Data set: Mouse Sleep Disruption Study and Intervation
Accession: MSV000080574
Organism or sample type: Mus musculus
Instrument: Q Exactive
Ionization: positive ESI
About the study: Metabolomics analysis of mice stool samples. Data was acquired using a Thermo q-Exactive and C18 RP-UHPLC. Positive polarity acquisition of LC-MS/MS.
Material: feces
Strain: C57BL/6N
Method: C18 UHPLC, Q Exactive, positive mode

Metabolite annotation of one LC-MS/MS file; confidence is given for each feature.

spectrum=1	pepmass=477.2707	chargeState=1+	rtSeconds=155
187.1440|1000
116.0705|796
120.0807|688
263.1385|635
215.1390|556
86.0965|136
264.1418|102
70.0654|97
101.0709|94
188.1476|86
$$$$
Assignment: Ion C24H37N4O6+, likely [M+H]+ of C24H36N4O6; structure open.
Peak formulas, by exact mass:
- 263.1385 C14H19N2O3+
- 215.1390 C10H19N2O3+
- 187.1440 C9H19N2O2+
- 120.0807 C8H10N+
- 116.0705 C5H10NO2+
- 101.0709 C4H9N2O+
- 86.0965 C5H12N+
- 70.0654 C4H8N+
Possible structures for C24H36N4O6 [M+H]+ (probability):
- CCC(C)C(NC(=O)C(N)C(C)O)C(=O)NC(Cc1ccccc1)C(=O)N1CCCC1C(=O)O (in silico) (13%)
- CC(C)CC(NC(=O)C(N)C(C)O)C(=O)NC(Cc1ccccc1)C(=O)N1CCCC1C(=O)O (in silico) (8%)
- other (79%)

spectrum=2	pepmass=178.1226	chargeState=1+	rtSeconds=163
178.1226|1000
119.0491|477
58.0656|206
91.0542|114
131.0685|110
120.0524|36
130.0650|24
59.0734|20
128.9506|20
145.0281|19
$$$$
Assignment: The ion is C11H16NO+.
Peak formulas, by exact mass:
- 178.1226 C11H16NO+ (precursor)
- 130.0650 C9H8N+ (C2H8O lost)
- 119.0491 C8H7O+ (C3H9N lost)
- 91.0542 C7H7+ (C4H9NO lost)
- 58.0656 C3H8N+
Possible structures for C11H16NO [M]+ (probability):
- (3-formylphenyl)methyl-trimethylazanium, C[N+](C)(C)Cc1cccc(C=O)c1 (34%)
- (2-formylphenyl)methyl-trimethylazanium, C[N+](C)(C)Cc1ccccc1C=O (27%)
- trimethyl(phenacyl)azanium, C[N+](C)(C)CC(=O)c1ccccc1 (16%)
- (4-formylphenyl)methyl-trimethylazanium, C[N+](C)(C)Cc1ccc(C=O)cc1 (4%)
- other (19%)

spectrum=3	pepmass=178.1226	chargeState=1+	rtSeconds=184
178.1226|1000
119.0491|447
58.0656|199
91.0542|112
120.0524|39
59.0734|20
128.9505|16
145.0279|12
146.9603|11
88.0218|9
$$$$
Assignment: The ion is C11H16NO+.
Peak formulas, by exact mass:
- 178.1226 C11H16NO+ (precursor)
- 119.0491 C8H7O+ (C3H9N lost)
- 91.0542 C7H7+ (C4H9NO lost)
- 58.0656 C3H8N+
Possible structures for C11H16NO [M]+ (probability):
- (3-formylphenyl)methyl-trimethylazanium, C[N+](C)(C)Cc1cccc(C=O)c1 (34%)
- (2-formylphenyl)methyl-trimethylazanium, C[N+](C)(C)Cc1ccccc1C=O (27%)
- trimethyl(phenacyl)azanium, C[N+](C)(C)CC(=O)c1ccccc1 (16%)
- (4-formylphenyl)methyl-trimethylazanium, C[N+](C)(C)Cc1ccc(C=O)cc1 (4%)
- other (19%)

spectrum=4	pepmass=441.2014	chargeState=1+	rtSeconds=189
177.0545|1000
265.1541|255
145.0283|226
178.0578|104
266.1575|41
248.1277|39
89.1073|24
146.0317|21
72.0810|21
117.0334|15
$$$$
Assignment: [M+H]+ of Diferuloyl putrescine (C24H28N2O6); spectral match. C(CCCNC(=O)C=Cc1ccc(O)c(OC)c1)NC(=O)C=Cc1ccc(O)c(OC)c1 Stereochemistry is not determined.
Peak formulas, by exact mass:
- 265.1541 C14H21N2O3+ (*NCCCCNC(=O)C=Cc1ccc(O)c(OC)c1)
- 248.1277 C14H18NO3+ (*CCCCNC(=O)C=Cc1ccc(O)c(OC)c1)
- 177.0545 C10H9O3+ feruloyl acylium
- 145.0283 C9H5O2+
- 117.0334 C8H5O+

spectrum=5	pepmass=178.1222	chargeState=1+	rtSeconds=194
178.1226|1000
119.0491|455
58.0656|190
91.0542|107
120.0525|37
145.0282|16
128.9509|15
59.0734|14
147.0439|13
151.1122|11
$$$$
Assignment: The ion is C11H16NO+.
Peak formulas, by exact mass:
- 178.1226 C11H16NO+ (precursor)
- 119.0491 C8H7O+ (C3H9N lost)
- 91.0542 C7H7+ (C4H9NO lost)
- 58.0656 C3H8N+
Possible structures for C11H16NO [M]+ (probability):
- (3-formylphenyl)methyl-trimethylazanium, C[N+](C)(C)Cc1cccc(C=O)c1 (34%)
- (2-formylphenyl)methyl-trimethylazanium, C[N+](C)(C)Cc1ccccc1C=O (27%)
- trimethyl(phenacyl)azanium, C[N+](C)(C)CC(=O)c1ccccc1 (16%)
- (4-formylphenyl)methyl-trimethylazanium, C[N+](C)(C)Cc1ccc(C=O)cc1 (4%)
- other (19%)

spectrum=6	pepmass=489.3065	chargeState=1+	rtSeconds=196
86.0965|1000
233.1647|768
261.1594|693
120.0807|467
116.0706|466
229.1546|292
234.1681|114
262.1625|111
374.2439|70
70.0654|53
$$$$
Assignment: Ion C26H41N4O5+, likely [M+H]+ of C26H40N4O5; structure open.
Peak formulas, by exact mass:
- 374.2439 C21H32N3O3+
- 261.1594 C15H21N2O2+
- 233.1647 C14H21N2O+
- 229.1546 C11H21N2O3+
- 120.0807 C8H10N+
- 116.0706 C5H10NO2+
- 86.0965 C5H12N+
- 70.0654 C4H8N+
Possible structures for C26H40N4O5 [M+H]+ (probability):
- CCC(C)C(N)C(=O)NC(Cc1ccccc1)C(=O)NC(C(=O)N1CCCC1C(=O)O)C(C)CC (in silico) (9%)
- CCC(C)C(N)C(=O)NC(Cc1ccccc1)C(=O)NC(CC(C)C)C(=O)N1CCCC1C(=O)O (in silico) (3%)
- CCC(C)C(NC(=O)C(Cc1ccccc1)NC(=O)C(N)CC(C)C)C(=O)N1CCCC1C(=O)O (in silico) (3%)
- other (85%)

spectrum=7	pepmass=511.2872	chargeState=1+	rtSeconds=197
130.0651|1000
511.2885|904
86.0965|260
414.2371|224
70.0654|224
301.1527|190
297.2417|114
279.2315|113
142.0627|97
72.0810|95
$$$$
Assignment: Ion C26H40N4NaO5+, likely [M+Na]+ of C26H40N4O5; structure open.
Peak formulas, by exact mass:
- 511.2885 C26H40N4NaO5+ (precursor)
- 279.2315 C18H31O2+
- 142.0627 C8H9NNa+
- 130.0651 C9H8N+
- 86.0965 C5H12N+
- 72.0810 C4H10N+
- 70.0654 C4H8N+

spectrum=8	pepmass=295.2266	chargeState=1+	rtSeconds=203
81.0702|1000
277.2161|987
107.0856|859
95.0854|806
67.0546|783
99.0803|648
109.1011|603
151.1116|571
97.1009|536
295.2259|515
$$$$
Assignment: The ion is C18H31O3+. Likely class: Fatty Acyls.
Peak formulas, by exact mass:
- 295.2259 C18H31O3+ (precursor)
- 277.2161 C18H29O2+ (H2O lost)
- 151.1116 C10H15O+
- 109.1011 C8H13+
- 107.0856 C8H11+
- 99.0803 C6H11O+
- 97.1009 C7H13+
- 95.0854 C7H11+
- 81.0702 C6H9+
- 67.0546 C5H7+

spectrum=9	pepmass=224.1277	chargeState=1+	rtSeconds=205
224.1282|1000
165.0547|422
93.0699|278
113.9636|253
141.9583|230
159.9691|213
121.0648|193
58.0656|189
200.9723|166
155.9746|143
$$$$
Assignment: The ion is C12H18NO3+.
Peak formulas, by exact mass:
- 224.1282 C12H18NO3+ (precursor)
- 165.0547 C9H9O3+ (C3H9N lost)
- 121.0648 C8H9O+
- 93.0699 C7H9+
- 58.0656 C3H8N+

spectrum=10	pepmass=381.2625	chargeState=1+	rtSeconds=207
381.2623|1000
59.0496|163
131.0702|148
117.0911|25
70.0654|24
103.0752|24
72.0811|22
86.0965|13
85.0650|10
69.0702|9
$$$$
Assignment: Formula only (level 4): ion C22H37O5+; adduct uncertain.
Peak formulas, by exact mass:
- 381.2623 C22H37O5+ (precursor)
- 131.0702 C6H11O3+
- 117.0911 C6H13O2+
- 103.0752 C5H11O2+
- 85.0650 C5H9O+
- 69.0702 C5H9+
- 59.0496 C3H7O+

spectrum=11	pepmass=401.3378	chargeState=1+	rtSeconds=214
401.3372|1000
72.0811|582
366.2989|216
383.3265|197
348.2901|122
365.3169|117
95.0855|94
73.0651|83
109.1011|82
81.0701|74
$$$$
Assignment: Ion C22H45N2O4+, likely [M+H]+ of C22H44N2O4; structure open.
Peak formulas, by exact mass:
- 401.3372 C22H45N2O4+ (precursor)
- 383.3265 C22H43N2O3+ (H2O lost)
- 366.2989 C22H40NO3+ (H2O + NH3 lost)
- 365.3169 C22H41N2O2+ (2 H2O lost)
- 348.2901 C22H38NO2+ (2 H2O + NH3 lost)
- 109.1011 C8H13+
- 95.0855 C7H11+
- 81.0701 C6H9+
- 73.0651 C4H9O+
- 72.0811 C4H10N+

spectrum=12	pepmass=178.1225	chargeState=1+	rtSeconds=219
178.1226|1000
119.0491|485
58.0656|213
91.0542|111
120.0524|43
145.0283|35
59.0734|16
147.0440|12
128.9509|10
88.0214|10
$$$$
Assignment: The ion is C11H16NO+.
Peak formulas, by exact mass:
- 178.1226 C11H16NO+ (precursor)
- 119.0491 C8H7O+ (C3H9N lost)
- 91.0542 C7H7+ (C4H9NO lost)
- 58.0656 C3H8N+
Possible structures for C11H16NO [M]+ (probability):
- (3-formylphenyl)methyl-trimethylazanium, C[N+](C)(C)Cc1cccc(C=O)c1 (34%)
- (2-formylphenyl)methyl-trimethylazanium, C[N+](C)(C)Cc1ccccc1C=O (27%)
- trimethyl(phenacyl)azanium, C[N+](C)(C)CC(=O)c1ccccc1 (16%)
- (4-formylphenyl)methyl-trimethylazanium, C[N+](C)(C)Cc1ccc(C=O)cc1 (4%)
- other (19%)
